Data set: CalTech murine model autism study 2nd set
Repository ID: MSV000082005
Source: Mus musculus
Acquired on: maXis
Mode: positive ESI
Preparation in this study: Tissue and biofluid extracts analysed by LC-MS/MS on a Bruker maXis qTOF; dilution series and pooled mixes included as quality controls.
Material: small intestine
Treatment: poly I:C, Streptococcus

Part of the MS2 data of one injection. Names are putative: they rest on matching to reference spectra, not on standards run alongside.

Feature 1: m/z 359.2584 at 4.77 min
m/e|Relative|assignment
119.0856|8|C9H11+
155.0907|9|
161.1316|9|C12H17+
171.1169|12|C13H15+
176.0782|10|
206.9675|8|
239.1805|12|C18H23+
251.1809|10|
266.0503|10|
283.1399|10|
284.9626|9|
285.1871|10|C19H25O2+ (C4H10O lost)
299.1679|12|
305.1356|9|
323.2419|14|
329.0243|9|
341.2500|100|C23H33O2+ (H2O lost)
341.3256|8|
342.2553|10|
343.2615|18|
357.1825|11|
359.2607|18|C23H35O3+ (precursor)
The ion is C23H35O3+.

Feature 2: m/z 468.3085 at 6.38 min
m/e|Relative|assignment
86.0953|2|
104.1064|11|C5H14NO+
116.9998|1|
125.0020|4|
149.0153|2|
174.9174|1|
184.0749|30|C12H10NO+
186.0798|2|
258.1069|2|
292.9865|1|
352.1287|1|
375.4133|1|
377.1998|1|
385.1075|1|
397.0160|1|
407.0192|1|
423.2291|1|
423.3752|1|
450.3011|2|C22H45NO6P+ (H2O lost)
465.2686|2|
465.5152|2|
468.3074|100|C22H47NO7P+ (precursor)
lysophosphatidylcholine; LPC 14:0; C22H46NO7P; [M+H]+. The spectrum gives chain length, not branching or attachment site.

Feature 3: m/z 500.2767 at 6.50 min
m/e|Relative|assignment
95.0859|7|C7H11+
155.0034|7|
158.1351|10|
161.1361|9|
169.0876|7|C12H11N+•
201.1301|7|
201.1635|8|C15H21+
230.0230|6|
232.0388|5|
247.2142|7|
284.8723|7|
288.9651|6|
299.0943|7|
355.2027|6|C19H32O4P+
359.2618|64|
360.2660|11|
369.0822|6|
437.2037|11|
438.4691|7|
482.2703|26|C25H41NO6P+ (H2O lost)
483.2714|6|
500.2776|100|C25H43NO7P+ (precursor)
[M+H]+ of LPE 20:5, C25H42NO7P (rule-based lipid annotation). The chain is known only by its carbons and double bonds.

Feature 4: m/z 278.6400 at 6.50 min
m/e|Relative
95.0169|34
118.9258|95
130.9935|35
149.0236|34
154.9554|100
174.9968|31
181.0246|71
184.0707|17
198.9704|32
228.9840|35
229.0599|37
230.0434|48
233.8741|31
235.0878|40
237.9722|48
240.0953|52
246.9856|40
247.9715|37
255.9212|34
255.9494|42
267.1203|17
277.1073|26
Not annotated.

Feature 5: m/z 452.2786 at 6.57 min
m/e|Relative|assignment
122.1012|3|
139.1142|2|
155.0116|4|
197.0364|3|C9H10O3P+
197.9561|4|
216.0461|3|
280.2644|18|C18H34NO+
311.2592|65|C19H35O3+
311.9523|4|
312.2595|14|
313.2668|4|
341.2227|3|C19H34O3P+
366.0610|3|
383.1385|4|
391.2332|6|
409.2604|3|
418.0462|3|
419.1581|3|
430.4777|3|
434.2199|3|
434.2682|23|C21H41NO6P+ (H2O lost)
452.2778|100|C21H43NO7P+ (precursor)
Lipid: LPE 16:1 (C21H42NO7P, [M+H]+).

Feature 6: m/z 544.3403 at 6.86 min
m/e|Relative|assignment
104.1060|7|C5H14NO+
106.0507|4|
125.0004|8|C2H6O4P+
155.0104|3|
173.0200|4|
184.0744|100|C5H15NO4P+
185.0785|9|
287.2411|3|
319.9290|2|
337.2698|5|
361.2786|10|
362.2731|4|
368.2069|3|
441.2428|3|
459.2566|4|
503.1962|3|
507.5001|5|
510.5028|3|
519.0069|5|
521.2023|2|
542.2916|3|
544.3405|67|C28H51NO7P+ (precursor)
LPC 20:4, C28H50NO7P, [M+H]+; lysophosphatidylcholine by its class-specific fragments.

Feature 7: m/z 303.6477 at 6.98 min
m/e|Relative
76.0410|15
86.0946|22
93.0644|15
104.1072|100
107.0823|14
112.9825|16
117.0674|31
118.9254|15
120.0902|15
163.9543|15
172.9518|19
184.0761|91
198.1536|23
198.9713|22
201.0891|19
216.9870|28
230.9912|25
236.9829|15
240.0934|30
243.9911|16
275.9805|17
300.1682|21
No confident match or formula.

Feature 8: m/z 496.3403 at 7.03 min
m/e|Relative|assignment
86.0973|2|
125.0006|5|C2H6O4P+
184.0456|3|
184.0739|100|C5H15NO4P+
185.0786|5|
478.3350|3|
496.3404|61|C24H51NO7P+ (precursor)
The ion is C24H51NO7P+.

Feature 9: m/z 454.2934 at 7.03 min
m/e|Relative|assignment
98.0891|3|
156.0156|4|
163.1161|3|
172.9539|4|
220.9693|5|
244.9083|6|
279.0827|6|
289.1506|3|
290.0600|4|
313.2084|5|
313.2757|100|C19H37O3+
314.2830|18|
315.2874|8|
359.3680|5|
360.2289|3|
406.7608|4|
408.1093|4|
421.8840|5|
428.7306|4|
439.3757|4|
441.2994|7|
454.2929|22|C21H45NO7P+ (precursor)
lysophosphatidylethanolamine; LPE 16:0; C21H44NO7P; [M+H]+.

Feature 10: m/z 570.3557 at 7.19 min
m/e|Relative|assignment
86.0977|2|
104.1066|12|C5H14NO+
124.9997|4|C2H6O4P+
166.0646|1|
184.0735|41|C5H15NO4P+
185.0762|3|
258.1061|1|
313.2738|1|
513.7648|1|
532.2704|1|
552.3453|4|C30H51NO6P+ (H2O lost)
568.3348|2|
570.3553|100|C30H53NO7P+ (precursor)
Lipid: LPC 22:5 (C30H52NO7P, [M+H]+).

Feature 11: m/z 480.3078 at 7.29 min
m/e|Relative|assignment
111.1173|4|C8H15+
140.0613|4|
185.0473|4|
193.0074|5|
198.0521|6|C5H13NO5P+
267.0906|4|
304.0092|4|
306.1357|4|
308.2947|4|
317.1002|4|
334.0745|4|
339.2915|100|C21H39O3+
339.8519|6|
340.2944|14|
341.2932|11|
349.0904|4|
359.2448|4|
381.1679|4|
402.3780|4|
444.7369|4|
464.0662|5|
480.3114|6|C23H47NO7P+ (precursor)
Lipid: LPE 18:1 (C23H46NO7P, [M+H]+).

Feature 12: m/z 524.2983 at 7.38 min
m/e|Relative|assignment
88.0397|7|C3H6NO2+
98.9840|7|H4O4P+
106.0502|11|C3H8NO3+
155.0120|11|
173.0197|6|
184.0735|98|C5H15NO4P+
185.0778|7|
242.0497|4|
247.2469|4|
260.0502|3|
265.2486|9|
339.2904|100|C21H39O3+
340.2942|20|
352.2886|6|
419.2590|11|
420.2556|4|
475.2119|4|
506.2912|16|C24H45NO8P+ (H2O lost)
507.2989|6|
521.2733|4|
522.3552|54|
524.2955|32|C24H47NO9P+ (precursor)
Likely formula C24H46NO9P ([M+H]+, ion C24H47NO9P+). Likely class: Glycerophospholipids.

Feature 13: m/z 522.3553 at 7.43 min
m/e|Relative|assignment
86.0973|2|
104.1069|15|C5H14NO+
105.1108|1|
124.9999|3|C2H6O4P+
184.0742|52|C5H15NO4P+
185.0780|2|
186.0789|2|
339.2926|3|
340.2961|1|
504.3464|3|C26H51NO6P+ (H2O lost)
520.3036|1|
522.3561|100|C26H53NO7P+ (precursor)
Lipid: LPC 18:1 (C26H52NO7P, [M+H]+). The chain is known only by its carbons and double bonds.

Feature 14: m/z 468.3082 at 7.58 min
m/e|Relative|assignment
140.0723|12|
155.0127|7|
181.8868|6|
216.0596|10|
223.1237|7|
255.7997|8|
296.2957|11|C19H38NO+
313.2741|22|C19H37O3+
327.2331|14|
327.2910|84|C20H39O3+
328.2967|20|
356.2352|6|C19H35NO3P+
392.0041|7|
400.0026|6|
426.0164|6|
449.2480|6|
449.2871|6|
450.3009|35|C22H45NO6P+ (H2O lost)
451.3245|6|
466.2443|10|
466.3397|7|
468.3068|100|C22H47NO7P+ (precursor)
Level 3: LPE 17:0 | C22H46NO7P | [M+H]+. The spectrum gives chain length, not branching or attachment site.

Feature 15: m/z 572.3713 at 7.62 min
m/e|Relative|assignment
104.1062|11|C5H14NO+
105.1117|3|
124.9989|5|C2H6O4P+
149.0991|2|
178.1705|2|
184.0307|2|
184.0743|57|C5H15NO4P+
185.0772|4|
219.1737|2|
284.0323|2|
297.2552|3|
315.2569|2|
389.3169|4|C22H46O3P+
396.3879|3|
443.8590|2|
456.1624|2|
519.4924|2|
524.3082|2|
526.5098|7|
538.5829|3|
554.3531|4|
572.3688|100|C30H55NO7P+ (precursor)
Lipid: LPC 22:4 (C30H54NO7P, [M+H]+).

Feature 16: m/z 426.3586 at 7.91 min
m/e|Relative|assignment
85.0286|19|C4H5O2+
86.0310|2|
124.1200|2|
141.1297|2|
144.1052|4|
189.0932|1|
190.9576|2|
192.0145|2|
241.1424|3|C13H21O4+
269.0913|3|
269.1824|1|
273.1162|2|
311.2189|2|
323.0296|2|
336.0644|2|
357.2296|2|
367.0023|2|
367.2823|5|C22H39O4+ (C3H9N lost)
368.2908|2|
396.7109|3|
411.2618|2|
426.3605|100|C25H48NO4+ (precursor)
The ion is C25H48NO4+. Likely class: Fatty Acyls.

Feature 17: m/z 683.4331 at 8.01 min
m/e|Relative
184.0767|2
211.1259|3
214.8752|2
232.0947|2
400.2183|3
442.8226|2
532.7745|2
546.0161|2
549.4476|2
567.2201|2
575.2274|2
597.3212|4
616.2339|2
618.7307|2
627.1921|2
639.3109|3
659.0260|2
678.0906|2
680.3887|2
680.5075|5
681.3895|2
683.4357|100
Not annotated.

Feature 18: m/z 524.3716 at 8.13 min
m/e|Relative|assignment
86.0963|1|
88.0403|1|
104.1069|16|C5H14NO+
106.0505|2|
125.0007|4|C2H6O4P+
184.0738|47|C5H15NO4P+
185.0764|2|
258.1116|1|
341.3055|11|C21H41O3+
342.3107|2|
354.3005|1|
421.2723|2|
506.3625|3|C26H53NO6P+ (H2O lost)
507.3671|1|
508.3047|2|
524.3719|100|C26H55NO7P+ (precursor)
Fragments are those of a lysophosphatidylcholine. Mass fits LPC 18:0, C26H54NO7P, as [M+H]+. The spectrum gives chain length, not branching or attachment site.

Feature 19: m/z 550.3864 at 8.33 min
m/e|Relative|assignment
86.0973|3|
104.1067|29|C5H14NO+
108.9049|2|
115.9647|2|
124.9989|13|C2H6O4P+
133.9735|3|
142.1023|2|
142.9443|2|
166.0488|2|
184.0738|86|C5H15NO4P+
185.0785|5|
240.1018|2|
353.0736|2|
367.3199|2|
382.3463|2|
470.7903|2|
481.2314|2|
532.3256|2|
532.3865|5|
533.3998|2|
550.3873|100|C28H57NO7P+ (precursor)
Lipid: LPC 20:1 (C28H56NO7P, [M+H]+). Double-bond position and branching are not determined.

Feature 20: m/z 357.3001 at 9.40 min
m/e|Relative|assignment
83.0855|7|C6H11+
95.0855|8|C7H11+
97.1014|6|C7H13+
109.1026|5|
111.1167|4|C8H15+
121.1023|12|C9H13+
123.1162|6|C9H15+
125.0936|3|
125.1327|3|C9H17+
135.1168|9|C10H15+
149.1328|8|C11H17+
165.1634|3|C12H21+
177.1653|5|
199.1727|4|
247.2420|39|C18H31+
248.2456|6|
265.2531|100|C18H33O+ (C3H8O3 lost)
266.2540|16|
283.2645|18|C18H35O2+ (C3H6O2 lost)
339.2887|64|C21H39O3+ (H2O lost)
340.2923|13|
357.3008|29|C21H41O4+ (precursor)
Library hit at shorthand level: MG 18:1 | C21H40O4 | [M+H]+. Compound class: monoacylglycerol.

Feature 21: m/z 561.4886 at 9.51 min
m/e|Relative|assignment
81.0688|13|
83.0871|18|
97.1012|30|C7H13+
111.1167|26|C8H15+
125.1332|19|C9H17+
139.1496|13|
147.1159|16|C11H15+
163.1504|15|
165.1263|13|
167.1438|13|C11H19O+
193.1595|15|C13H21O+
245.2283|29|
263.2374|100|C18H31O+
264.2429|20|
281.2489|42|C18H33O2+
385.2584|21|
385.7684|18|
386.2615|14|
413.2190|17|
543.4766|17|C36H63O3+ (H2O lost)
559.3850|13|
561.4866|73|C36H65O4+ (precursor)
The ion is C36H65O4+. Likely class: Fatty Acyls.

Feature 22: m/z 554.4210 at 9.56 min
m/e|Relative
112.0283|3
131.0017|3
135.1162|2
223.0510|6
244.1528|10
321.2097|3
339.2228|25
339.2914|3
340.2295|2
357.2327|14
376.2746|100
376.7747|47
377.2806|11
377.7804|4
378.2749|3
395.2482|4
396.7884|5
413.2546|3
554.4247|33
Not annotated.

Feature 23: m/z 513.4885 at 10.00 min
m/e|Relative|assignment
81.0697|5|C6H9+
83.0874|3|
85.1015|3|
89.0591|2|
95.0846|8|C7H11+
97.1014|4|C7H13+
99.1178|2|
109.1012|7|C8H13+
123.1158|3|
137.1330|4|
221.2274|3|
239.2376|100|C16H31O+
240.2417|12|
241.2398|2|
257.2485|61|C16H33O2+
258.2509|8|
275.2573|19|C16H35O3+
276.2651|3|
298.2781|3|
The ion is C32H65O4+. Likely class: Fatty Acyls.

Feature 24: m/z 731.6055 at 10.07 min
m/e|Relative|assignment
125.0011|6|
184.0737|100|C5H15NO4P+
185.0747|11|
364.1088|2|
366.1532|2|
728.5402|3|
731.6088|21|C41H84N2O6P+ (precursor)
SM 36:1;O2, C41H83N2O6P, [M+H]+; sphingomyelin by its class-specific fragments.

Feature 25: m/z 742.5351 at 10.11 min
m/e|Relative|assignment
119.0910|10|
133.1059|11|
158.1534|13|C9H20NO+
184.0621|9|
184.0733|12|C5H15NO4P+
186.1263|9|
195.1793|11|
231.1380|9|C15H19O2+
239.2298|10|
263.2353|10|
447.7754|10|
467.0933|10|
487.1875|9|
537.4473|9|
601.5161|100|C39H69O4+
601.6578|15|
602.4643|10|
602.5258|54|C35H73NO4P+
603.5267|14|
607.1739|15|
723.0221|17|
742.5316|92|C41H77NO8P+ (precursor)
The ion is best explained as C41H77NO8P+.
